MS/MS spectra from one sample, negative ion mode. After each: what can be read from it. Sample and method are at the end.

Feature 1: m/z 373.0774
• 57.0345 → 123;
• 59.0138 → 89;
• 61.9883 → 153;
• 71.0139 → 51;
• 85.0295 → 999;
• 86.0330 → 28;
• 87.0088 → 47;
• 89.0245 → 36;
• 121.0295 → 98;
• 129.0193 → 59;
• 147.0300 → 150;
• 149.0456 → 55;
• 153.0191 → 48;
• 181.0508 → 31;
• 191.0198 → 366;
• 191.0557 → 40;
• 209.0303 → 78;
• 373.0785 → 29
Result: Ion formula C15H17O11-; adduct and structure open. Likely class: Organooxygen compounds. Collision energy 27.5.
Peak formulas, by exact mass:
57.0345 C3H5O-
59.0138 C2H3O2-
71.0139 C3H3O2-
85.0295 C4H5O2-
87.0088 C3H3O3-
121.0295 C7H5O2-
129.0193 C5H5O4-
147.0300 C5H7O5-
149.0456 C5H9O5-
153.0191 C7H5O4-
191.0198 C6H7O7-
191.0557 C7H11O6-
209.0303 C6H9O8-
373.0785 precursor

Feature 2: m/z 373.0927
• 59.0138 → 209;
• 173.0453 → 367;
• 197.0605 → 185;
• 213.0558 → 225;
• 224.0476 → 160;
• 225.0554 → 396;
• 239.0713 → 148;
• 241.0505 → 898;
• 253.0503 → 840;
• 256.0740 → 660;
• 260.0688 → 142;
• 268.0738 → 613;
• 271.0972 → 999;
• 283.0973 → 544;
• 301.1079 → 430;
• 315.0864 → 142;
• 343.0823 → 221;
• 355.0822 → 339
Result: Ion formula C19H17O8-; adduct and structure open. Collision energy 27.5.
Peak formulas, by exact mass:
59.0138 C2H3O2-
173.0453 C7H9O5-
197.0605 C13H9O2-
213.0558 C13H9O3-
224.0476 C14H8O3-•
225.0554 C14H9O3-
239.0713 C15H11O3-
241.0505 C14H9O4-
253.0503 C15H9O4-
256.0740 C15H12O4-•
260.0688 C14H12O5-•
268.0738 C16H12O4-•
271.0972 C16H15O4-
283.0973 C17H15O4-
301.1079 C17H17O5-
343.0823 C18H15O7-
355.0822 C19H15O7-

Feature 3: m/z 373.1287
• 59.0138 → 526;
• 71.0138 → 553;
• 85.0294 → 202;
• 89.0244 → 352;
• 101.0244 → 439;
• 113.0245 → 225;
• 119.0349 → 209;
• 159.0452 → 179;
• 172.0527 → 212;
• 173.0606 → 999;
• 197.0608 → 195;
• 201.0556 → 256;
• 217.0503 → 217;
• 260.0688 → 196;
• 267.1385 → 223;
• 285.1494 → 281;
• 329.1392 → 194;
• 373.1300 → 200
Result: Ion C20H21O7-, likely [M-H]- of C20H22O7; structure open. Collision energy 27.5.
Peak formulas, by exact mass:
59.0138 C2H3O2-
71.0138 C3H3O2-
85.0294 C4H5O2-
89.0244 C3H5O3-
101.0244 C4H5O3-
113.0245 C5H5O3-
119.0349 C4H7O4-
159.0452 C10H7O2-
172.0527 C11H8O2-•
173.0606 C11H9O2-
197.0608 C13H9O2-
201.0556 C12H9O3-
217.0503 C12H9O4-
260.0688 C14H12O5-•
267.1385 C18H19O2-
285.1494 C18H21O3-
329.1392 C19H21O5-
373.1300 precursor

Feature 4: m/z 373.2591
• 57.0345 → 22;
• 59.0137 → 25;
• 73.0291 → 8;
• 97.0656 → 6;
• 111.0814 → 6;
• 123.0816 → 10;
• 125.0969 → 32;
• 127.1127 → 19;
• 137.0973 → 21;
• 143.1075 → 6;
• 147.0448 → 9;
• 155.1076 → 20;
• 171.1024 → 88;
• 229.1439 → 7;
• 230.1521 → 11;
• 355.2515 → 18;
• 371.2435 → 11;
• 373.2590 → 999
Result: Ion C20H37O6-, likely [M-H]- of C20H38O6; structure open. Collision energy 27.5.
Peak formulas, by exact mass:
57.0345 C3H5O-
59.0137 C2H3O2-
73.0291 C3H5O2-
97.0656 C6H9O-
111.0814 C7H11O-
123.0816 C8H11O-
125.0969 C8H13O-
127.1127 C8H15O-
137.0973 C9H13O-
143.1075 C8H15O2-
147.0448 C9H7O2-
155.1076 C9H15O2-
171.1024 C9H15O3-
373.2590 precursor

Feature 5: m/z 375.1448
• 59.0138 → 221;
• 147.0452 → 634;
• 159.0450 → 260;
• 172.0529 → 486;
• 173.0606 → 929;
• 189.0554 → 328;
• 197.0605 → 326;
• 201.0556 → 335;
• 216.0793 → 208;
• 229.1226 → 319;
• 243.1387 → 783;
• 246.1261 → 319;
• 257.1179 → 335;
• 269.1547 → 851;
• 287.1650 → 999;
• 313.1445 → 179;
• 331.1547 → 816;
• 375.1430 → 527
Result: No annotation. Collision energy 27.5.

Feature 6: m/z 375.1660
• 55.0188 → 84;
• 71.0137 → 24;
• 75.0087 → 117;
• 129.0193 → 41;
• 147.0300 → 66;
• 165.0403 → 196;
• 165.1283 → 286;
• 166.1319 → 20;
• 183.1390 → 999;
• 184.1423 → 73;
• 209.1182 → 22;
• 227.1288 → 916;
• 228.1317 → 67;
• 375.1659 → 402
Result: Ion C17H27O9-, likely [M-H]- of C17H28O9; structure open. Collision energy 27.5.
Peak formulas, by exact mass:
55.0188 C3H3O-
75.0087 C2H3O3-
129.0193 C5H5O4-
147.0300 C5H7O5-
165.0403 C5H9O6-
165.1283 C11H17O-
183.1390 C11H19O2-
227.1288 C12H19O4-
375.1659 precursor

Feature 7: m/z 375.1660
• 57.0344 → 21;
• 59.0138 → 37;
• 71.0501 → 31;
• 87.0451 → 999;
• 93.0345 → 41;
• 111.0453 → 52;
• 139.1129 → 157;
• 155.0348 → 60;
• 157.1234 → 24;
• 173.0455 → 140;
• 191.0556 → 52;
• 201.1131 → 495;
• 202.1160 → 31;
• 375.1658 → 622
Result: Ion formula probably C17H27O9-. Collision energy 27.5.
Candidates, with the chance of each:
6% CCCC(=O)OC1C(C2COC(C)(C)O2)OC2OC(C)(C)OC21 as [M+HCOO]-
4% O=C(O)CCCCCCCCC(=O)OC1CC(O)(C(=O)O)CC(O)C1O as [M-H]- (in silico)
4% CCCC(=O)OCC1OC2OC(C)(C)OC2C2OC(C)(C)OC12 as [M+HCOO]-
86% not listed
Peak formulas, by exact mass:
87.0451 C4H7O2-
93.0345 C6H5O-
111.0453 C6H7O2-
139.1129 C9H15O-
155.0348 C7H7O4-
173.0455 C7H9O5-
191.0556 C7H11O6-
201.1131 C10H17O4-
375.1658 precursor

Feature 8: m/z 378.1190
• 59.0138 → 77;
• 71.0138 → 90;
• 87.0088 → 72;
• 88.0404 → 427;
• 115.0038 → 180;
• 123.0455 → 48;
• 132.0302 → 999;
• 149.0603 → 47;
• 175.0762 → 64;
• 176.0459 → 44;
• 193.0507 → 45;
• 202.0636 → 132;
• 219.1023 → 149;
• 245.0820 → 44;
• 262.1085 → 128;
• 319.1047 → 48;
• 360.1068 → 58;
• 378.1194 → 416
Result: Ion formula probably C18H20NO8-. Collision energy 27.5.
Peak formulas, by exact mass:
59.0138 C2H3O2-
71.0138 C3H3O2-
87.0088 C3H3O3-
88.0404 C3H6NO2-
115.0038 C4H3O4-
123.0455 C7H7O2-
132.0302 C4H6NO4-
149.0603 C9H9O2-
175.0762 C11H11O2-
193.0507 C10H9O4-
202.0636 C12H10O3-•
219.1023 C13H15O3-
245.0820 C14H13O4-
262.1085 C14H16NO4-
378.1194 precursor

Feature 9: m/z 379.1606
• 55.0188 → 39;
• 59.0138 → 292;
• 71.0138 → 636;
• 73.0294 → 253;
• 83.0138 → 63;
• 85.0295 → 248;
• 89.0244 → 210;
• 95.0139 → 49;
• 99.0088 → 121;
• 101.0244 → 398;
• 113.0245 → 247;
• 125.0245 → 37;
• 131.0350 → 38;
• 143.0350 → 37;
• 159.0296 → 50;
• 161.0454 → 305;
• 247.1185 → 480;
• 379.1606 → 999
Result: Ion C16H27O10-, likely [M-H]- of C16H28O10; structure open. Collision energy 27.5.
Peak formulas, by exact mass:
55.0188 C3H3O-
59.0138 C2H3O2-
71.0138 C3H3O2-
73.0294 C3H5O2-
83.0138 C4H3O2-
85.0295 C4H5O2-
89.0244 C3H5O3-
95.0139 C5H3O2-
99.0088 C4H3O3-
101.0244 C4H5O3-
113.0245 C5H5O3-
125.0245 C6H5O3-
131.0350 C5H7O4-
143.0350 C6H7O4-
159.0296 C6H7O5-
161.0454 C6H9O5-
247.1185 C11H19O6-
379.1606 precursor

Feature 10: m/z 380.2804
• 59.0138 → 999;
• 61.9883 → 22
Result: Ion formula C22H38NO4-; adduct and structure open. Collision energy 27.5.
Peak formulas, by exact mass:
59.0138 C2H3O2-

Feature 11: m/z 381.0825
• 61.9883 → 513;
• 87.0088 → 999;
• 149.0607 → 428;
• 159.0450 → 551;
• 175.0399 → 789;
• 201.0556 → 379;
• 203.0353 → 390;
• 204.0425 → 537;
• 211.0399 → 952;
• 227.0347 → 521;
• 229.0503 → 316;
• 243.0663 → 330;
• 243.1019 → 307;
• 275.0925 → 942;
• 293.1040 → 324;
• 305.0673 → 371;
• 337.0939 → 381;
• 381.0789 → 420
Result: Ion formula C17H17O10-; adduct and structure open. Collision energy 27.5.
Peak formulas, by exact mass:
87.0088 C3H3O3-
149.0607 C9H9O2-
159.0450 C10H7O2-
175.0399 C10H7O3-
201.0556 C12H9O3-
203.0353 C11H7O4-
204.0425 C11H8O4-•
211.0399 C13H7O3-
227.0347 C13H7O4-
229.0503 C13H9O4-
243.0663 C14H11O4-
275.0925 C15H15O5-
293.1040 C15H17O6-
305.0673 C15H13O7-
337.0939 C16H17O8-
381.0789 precursor

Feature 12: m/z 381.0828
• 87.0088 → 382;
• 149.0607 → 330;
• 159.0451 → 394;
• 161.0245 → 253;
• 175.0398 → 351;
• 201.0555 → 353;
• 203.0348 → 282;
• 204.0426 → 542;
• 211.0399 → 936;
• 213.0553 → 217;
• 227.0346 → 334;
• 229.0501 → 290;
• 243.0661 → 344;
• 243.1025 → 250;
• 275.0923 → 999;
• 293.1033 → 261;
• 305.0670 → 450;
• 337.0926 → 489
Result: Ion formula C17H17O10-; adduct and structure open. Collision energy 27.5.
Peak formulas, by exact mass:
87.0088 C3H3O3-
149.0607 C9H9O2-
159.0451 C10H7O2-
161.0245 C9H5O3-
175.0398 C10H7O3-
201.0555 C12H9O3-
203.0348 C11H7O4-
204.0426 C11H8O4-•
211.0399 C13H7O3-
213.0553 C13H9O3-
227.0346 C13H7O4-
229.0501 C13H9O4-
243.0661 C14H11O4-
275.0923 C15H15O5-
293.1033 C15H17O6-
305.0670 C15H13O7-
337.0926 C16H17O8-

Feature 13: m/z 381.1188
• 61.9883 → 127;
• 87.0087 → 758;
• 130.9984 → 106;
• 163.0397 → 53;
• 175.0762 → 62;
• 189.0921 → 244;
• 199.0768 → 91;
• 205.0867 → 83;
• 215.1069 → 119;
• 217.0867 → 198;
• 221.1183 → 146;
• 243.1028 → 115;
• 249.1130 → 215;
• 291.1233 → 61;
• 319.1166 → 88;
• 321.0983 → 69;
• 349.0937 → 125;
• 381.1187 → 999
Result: Ion formula C18H21O9-; adduct and structure open. Collision energy 27.5.
Peak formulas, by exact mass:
87.0087 C3H3O3-
130.9984 C4H3O5-
163.0397 C9H7O3-
175.0762 C11H11O2-
189.0921 C12H13O2-
199.0768 C13H11O2-
205.0867 C12H13O3-
217.0867 C13H13O3-
221.1183 C13H17O3-
243.1028 C15H15O3-
249.1130 C14H17O4-
291.1233 C16H19O5-
321.0983 C16H17O7-
349.0937 C17H17O8-
381.1187 precursor

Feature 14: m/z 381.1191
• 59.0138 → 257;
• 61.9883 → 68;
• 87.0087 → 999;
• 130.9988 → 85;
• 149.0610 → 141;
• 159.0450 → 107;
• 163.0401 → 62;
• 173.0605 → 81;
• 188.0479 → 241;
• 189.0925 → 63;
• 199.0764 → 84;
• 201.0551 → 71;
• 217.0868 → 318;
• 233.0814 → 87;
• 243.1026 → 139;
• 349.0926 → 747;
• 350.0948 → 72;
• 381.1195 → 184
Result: Ion formula probably C18H21O9-. Collision energy 27.5.
Peak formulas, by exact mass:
59.0138 C2H3O2-
87.0087 C3H3O3-
130.9988 C4H3O5-
149.0610 C9H9O2-
159.0450 C10H7O2-
163.0401 C9H7O3-
173.0605 C11H9O2-
188.0479 C11H8O3-•
189.0925 C12H13O2-
199.0764 C13H11O2-
217.0868 C13H13O3-
233.0814 C13H13O4-
243.1026 C15H15O3-
349.0926 C17H17O8-
381.1195 precursor

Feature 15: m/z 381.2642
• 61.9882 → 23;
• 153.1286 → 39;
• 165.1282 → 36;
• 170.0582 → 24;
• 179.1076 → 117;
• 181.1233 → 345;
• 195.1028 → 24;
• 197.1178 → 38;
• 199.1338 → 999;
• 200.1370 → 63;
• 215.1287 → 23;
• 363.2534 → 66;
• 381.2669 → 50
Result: Ion formula C22H37O5-; adduct and structure open. Collision energy 27.5.
Peak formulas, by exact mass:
179.1076 C11H15O2-
181.1233 C11H17O2-
199.1338 C11H19O3-
363.2534 C22H35O4-
381.2669 precursor

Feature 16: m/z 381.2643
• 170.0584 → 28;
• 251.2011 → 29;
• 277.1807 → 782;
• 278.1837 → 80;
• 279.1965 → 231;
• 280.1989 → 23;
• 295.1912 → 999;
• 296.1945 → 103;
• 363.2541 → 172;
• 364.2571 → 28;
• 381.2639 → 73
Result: Ion C22H37O5-, likely [M-H]- of C22H38O5; structure open. Collision energy 27.5.
Peak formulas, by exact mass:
277.1807 C17H25O3-
279.1965 C17H27O3-
295.1912 C17H27O4-
363.2541 C22H35O4-
381.2639 precursor

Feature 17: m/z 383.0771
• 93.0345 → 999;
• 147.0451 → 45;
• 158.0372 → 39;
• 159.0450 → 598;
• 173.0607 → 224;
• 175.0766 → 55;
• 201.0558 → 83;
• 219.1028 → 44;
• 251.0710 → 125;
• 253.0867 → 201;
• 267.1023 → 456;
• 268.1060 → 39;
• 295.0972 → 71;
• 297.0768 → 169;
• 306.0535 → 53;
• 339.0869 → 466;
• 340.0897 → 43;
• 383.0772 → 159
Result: Ion formula probably C20H15O8-. Collision energy 27.5.
Peak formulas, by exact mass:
93.0345 C6H5O-
147.0451 C9H7O2-
159.0450 C10H7O2-
173.0607 C11H9O2-
201.0558 C12H9O3-
251.0710 C16H11O3-
253.0867 C16H13O3-
267.1023 C17H15O3-
295.0972 C18H15O4-
297.0768 C17H13O5-
339.0869 C19H15O6-
383.0772 precursor

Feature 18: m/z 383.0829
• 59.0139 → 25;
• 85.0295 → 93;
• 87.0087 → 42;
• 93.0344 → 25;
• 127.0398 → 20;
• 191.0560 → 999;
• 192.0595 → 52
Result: Ion formula probably C13H19O13-. Collision energy 27.5.
Peak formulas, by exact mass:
85.0295 C4H5O2-
87.0087 C3H3O3-
191.0560 C7H11O6-

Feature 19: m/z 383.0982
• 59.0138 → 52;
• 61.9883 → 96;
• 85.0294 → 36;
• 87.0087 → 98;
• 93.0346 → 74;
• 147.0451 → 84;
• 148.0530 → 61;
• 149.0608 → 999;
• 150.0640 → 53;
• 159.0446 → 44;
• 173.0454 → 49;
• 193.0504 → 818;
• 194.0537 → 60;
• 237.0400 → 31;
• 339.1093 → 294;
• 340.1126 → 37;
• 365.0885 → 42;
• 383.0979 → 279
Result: Ion C17H19O10-, likely [M-H]- of C17H20O10; structure open. Collision energy 27.5.
Peak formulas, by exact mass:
59.0138 C2H3O2-
87.0087 C3H3O3-
93.0346 C6H5O-
147.0451 C9H7O2-
149.0608 C9H9O2-
159.0446 C10H7O2-
173.0454 C7H9O5-
193.0504 C10H9O4-
339.1093 C16H19O8-
365.0885 C17H17O9-
383.0979 precursor

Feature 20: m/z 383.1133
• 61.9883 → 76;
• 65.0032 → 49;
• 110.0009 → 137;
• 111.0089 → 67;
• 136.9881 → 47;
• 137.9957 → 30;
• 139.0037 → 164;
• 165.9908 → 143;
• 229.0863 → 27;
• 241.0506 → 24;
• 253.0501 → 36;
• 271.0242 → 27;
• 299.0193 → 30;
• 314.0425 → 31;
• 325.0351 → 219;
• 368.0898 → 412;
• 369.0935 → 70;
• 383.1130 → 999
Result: Ion formula C21H19O7-; adduct and structure open. Collision energy 27.5.
Peak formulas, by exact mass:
65.0032 C4HO-
111.0089 C5H3O3-
241.0506 C14H9O4-
325.0351 C17H9O7-
368.0898 C20H16O7-•
383.1130 precursor

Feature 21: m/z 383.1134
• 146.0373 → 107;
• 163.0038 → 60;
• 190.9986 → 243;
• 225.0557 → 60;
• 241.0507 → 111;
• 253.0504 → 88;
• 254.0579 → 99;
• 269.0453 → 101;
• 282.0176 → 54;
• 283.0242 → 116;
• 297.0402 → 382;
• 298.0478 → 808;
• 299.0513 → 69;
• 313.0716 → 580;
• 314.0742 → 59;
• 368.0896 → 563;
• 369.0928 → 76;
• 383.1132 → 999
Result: Ion formula C21H19O7-; adduct and structure open. Collision energy 27.5.
Peak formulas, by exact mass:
146.0373 C9H6O2-•
225.0557 C14H9O3-
241.0507 C14H9O4-
253.0504 C15H9O4-
269.0453 C15H9O5-
297.0402 C16H9O6-
298.0478 C16H10O6-•
313.0716 C17H13O6-
368.0896 C20H16O7-•
383.1132 precursor

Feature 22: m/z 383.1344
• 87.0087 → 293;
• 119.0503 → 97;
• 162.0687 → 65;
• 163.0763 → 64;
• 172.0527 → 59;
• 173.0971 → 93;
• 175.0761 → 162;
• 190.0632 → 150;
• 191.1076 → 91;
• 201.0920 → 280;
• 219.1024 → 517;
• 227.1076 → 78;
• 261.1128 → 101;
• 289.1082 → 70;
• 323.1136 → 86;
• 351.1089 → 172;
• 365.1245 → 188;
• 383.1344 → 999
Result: Ion formula C18H23O9-; adduct and structure open. Collision energy 27.5.
Peak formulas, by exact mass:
87.0087 C3H3O3-
119.0503 C8H7O-
162.0687 C10H10O2-•
163.0763 C10H11O2-
172.0527 C11H8O2-•
173.0971 C12H13O-
175.0761 C11H11O2-
190.0632 C11H10O3-•
191.1076 C12H15O2-
201.0920 C13H13O2-
219.1024 C13H15O3-
227.1076 C15H15O2-
261.1128 C15H17O4-
289.1082 C16H17O5-
323.1136 C16H19O7-
351.1089 C17H19O8-
365.1245 C18H21O8-
383.1344 precursor

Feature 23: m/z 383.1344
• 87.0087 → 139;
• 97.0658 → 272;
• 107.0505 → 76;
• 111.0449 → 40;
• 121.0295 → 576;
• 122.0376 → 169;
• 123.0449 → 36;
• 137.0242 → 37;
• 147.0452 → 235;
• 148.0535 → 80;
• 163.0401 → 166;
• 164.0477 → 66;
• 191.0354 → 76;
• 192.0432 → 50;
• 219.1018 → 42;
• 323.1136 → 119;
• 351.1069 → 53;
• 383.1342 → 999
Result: Ion formula C18H23O9-; adduct and structure open. Collision energy 27.5.
Peak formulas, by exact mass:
87.0087 C3H3O3-
97.0658 C6H9O-
107.0505 C7H7O-
111.0449 C6H7O2-
121.0295 C7H5O2-
122.0376 C7H6O2-•
123.0449 C7H7O2-
137.0242 C7H5O3-
147.0452 C9H7O2-
148.0535 C9H8O2-•
163.0401 C9H7O3-
164.0477 C9H8O3-•
191.0354 C10H7O4-
323.1136 C16H19O7-
383.1342 precursor

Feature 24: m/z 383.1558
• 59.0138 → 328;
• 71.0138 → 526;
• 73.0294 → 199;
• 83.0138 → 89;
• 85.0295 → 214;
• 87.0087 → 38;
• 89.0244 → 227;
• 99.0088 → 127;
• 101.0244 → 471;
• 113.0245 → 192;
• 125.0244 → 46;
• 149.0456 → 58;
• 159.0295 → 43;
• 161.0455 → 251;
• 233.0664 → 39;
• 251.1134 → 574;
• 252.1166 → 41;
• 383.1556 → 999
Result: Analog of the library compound (CCCOC1OC(CO)C(O)C(O)C1OC1OCC(O)C(O)C1O); mass difference +30.0106, +CH2O. So [M-H]- of C15H28O11. Treat the relationship as a lead only. Collision energy 27.5.
Peak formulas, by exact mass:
59.0138 C2H3O2-
71.0138 C3H3O2-
73.0294 C3H5O2-
83.0138 C4H3O2-
85.0295 C4H5O2-
89.0244 C3H5O3-
99.0088 C4H3O3-
101.0244 C4H5O3-
113.0245 C5H5O3-
159.0295 C6H7O5-
161.0455 C6H9O5-
251.1134 C10H19O7-
383.1556 precursor

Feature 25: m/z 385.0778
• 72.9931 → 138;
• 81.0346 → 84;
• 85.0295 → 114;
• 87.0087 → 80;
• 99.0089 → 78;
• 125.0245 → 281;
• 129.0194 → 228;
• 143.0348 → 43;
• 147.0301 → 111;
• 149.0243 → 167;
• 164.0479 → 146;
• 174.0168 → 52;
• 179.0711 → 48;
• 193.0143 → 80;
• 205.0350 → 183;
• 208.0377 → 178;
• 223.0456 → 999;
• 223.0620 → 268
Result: Ion C16H17O11-, likely [M-H]- of C16H18O11; structure open. Collision energy 27.5.
Candidates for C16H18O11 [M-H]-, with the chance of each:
13% COC(C(O)C(=O)O)C(O)C(OC(=O)C=Cc1ccc(O)c(O)c1)C(=O)O (in silico)
4% COC(=O)C(OC(=O)C=Cc1ccc(O)c(O)c1)C(O)C(O)C(O)C(=O)O (in silico)
83% not listed
Peak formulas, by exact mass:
72.9931 C2HO3-
81.0346 C5H5O-
85.0295 C4H5O2-
87.0087 C3H3O3-
99.0089 C4H3O3-
125.0245 C6H5O3-
129.0194 C5H5O4-
143.0348 C6H7O4-
147.0301 C5H7O5-
149.0243 C8H5O3-
164.0479 C9H8O3-•
179.0711 C10H11O3-
193.0143 C9H5O5-
205.0350 C7H9O7-
208.0377 C10H8O5-•
223.0456 C7H11O8-
223.0620 C11H11O5-

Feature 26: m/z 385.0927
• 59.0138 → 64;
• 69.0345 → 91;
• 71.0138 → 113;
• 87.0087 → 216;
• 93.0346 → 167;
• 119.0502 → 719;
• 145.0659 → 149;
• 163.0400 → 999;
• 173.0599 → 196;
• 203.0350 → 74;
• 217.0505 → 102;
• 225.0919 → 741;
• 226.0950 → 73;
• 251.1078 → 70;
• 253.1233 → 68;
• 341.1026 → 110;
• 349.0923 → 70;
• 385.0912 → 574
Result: Unknown. Collision energy 27.5.

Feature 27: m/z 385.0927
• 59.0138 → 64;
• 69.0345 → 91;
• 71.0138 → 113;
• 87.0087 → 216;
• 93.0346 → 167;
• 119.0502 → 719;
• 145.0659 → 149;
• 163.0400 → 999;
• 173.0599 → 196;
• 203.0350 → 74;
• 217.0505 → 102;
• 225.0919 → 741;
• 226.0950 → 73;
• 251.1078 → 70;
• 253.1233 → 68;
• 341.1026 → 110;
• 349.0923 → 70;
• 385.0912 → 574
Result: Unassigned. Collision energy 27.5.

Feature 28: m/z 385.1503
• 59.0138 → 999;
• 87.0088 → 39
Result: Ion formula C18H25O9-; adduct and structure open. Collision energy 27.5.
Peak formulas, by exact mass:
59.0138 C2H3O2-

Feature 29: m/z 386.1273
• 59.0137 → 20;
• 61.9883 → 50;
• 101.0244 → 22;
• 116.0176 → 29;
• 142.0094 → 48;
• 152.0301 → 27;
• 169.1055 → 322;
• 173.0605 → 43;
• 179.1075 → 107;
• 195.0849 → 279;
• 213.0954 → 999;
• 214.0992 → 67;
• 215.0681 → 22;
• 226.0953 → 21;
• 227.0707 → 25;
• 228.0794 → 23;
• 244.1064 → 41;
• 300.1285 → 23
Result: No confident match or formula. Collision energy 27.5.
